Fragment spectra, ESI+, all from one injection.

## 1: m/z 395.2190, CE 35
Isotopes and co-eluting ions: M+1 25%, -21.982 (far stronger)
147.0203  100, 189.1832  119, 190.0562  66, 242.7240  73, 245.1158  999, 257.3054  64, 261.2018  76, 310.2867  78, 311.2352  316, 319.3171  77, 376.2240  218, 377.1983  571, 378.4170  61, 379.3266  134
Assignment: Ion formula C23H32NaO4+; adduct and structure open. Another ion of the same compound would help confirm this. Eluted at 83.4 min.
Peak formulas, by exact mass: m/z 311.2352 C20H32NaO+ (loss of C3O3); m/z 245.1158 C13H18NaO3+ (loss of C10H14O)

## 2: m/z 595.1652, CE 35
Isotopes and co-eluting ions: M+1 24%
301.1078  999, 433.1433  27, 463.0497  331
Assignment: Ion formula C27H31O15+; adduct and structure open. Eluted at 47.1 min.
Peak formulas, by exact mass: m/z 463.0497 C20H15O13+ (loss of C7H16O2); m/z 301.1078 C17H17O5+

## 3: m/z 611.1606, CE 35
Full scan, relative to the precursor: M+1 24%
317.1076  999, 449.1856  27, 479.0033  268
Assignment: Ion formula C27H31O16+; adduct and structure open. Eluted at 43.2 min.
Peak formulas, by exact mass: m/z 317.1076 C10H21O11+

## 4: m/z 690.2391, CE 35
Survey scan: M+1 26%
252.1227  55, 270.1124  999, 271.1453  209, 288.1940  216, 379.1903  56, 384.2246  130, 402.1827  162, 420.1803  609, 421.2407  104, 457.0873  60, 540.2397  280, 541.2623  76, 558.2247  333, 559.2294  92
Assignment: Formula only (level 4): C33H30F3N9O5, [M+H]+. Eluted at 43.0 min.
Peak formulas, by exact mass: m/z 541.2623 C30H31F2N8+ (loss of C3FNO5); m/z 540.2397 C31H31FN5O3+ (loss of C2F2N4O2)

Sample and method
Listed for the study as a whole: Petroselinum crispum, blank sample
MS platform: LTQ-FT (Thermo Fisher Scientific)
This injection: tissue: shoot; treatment: greenhouse grown, 34S labeled; cultivar: Paramount; organism: Petroselinum crispum
Dataset: LC-MS analysis of parsley
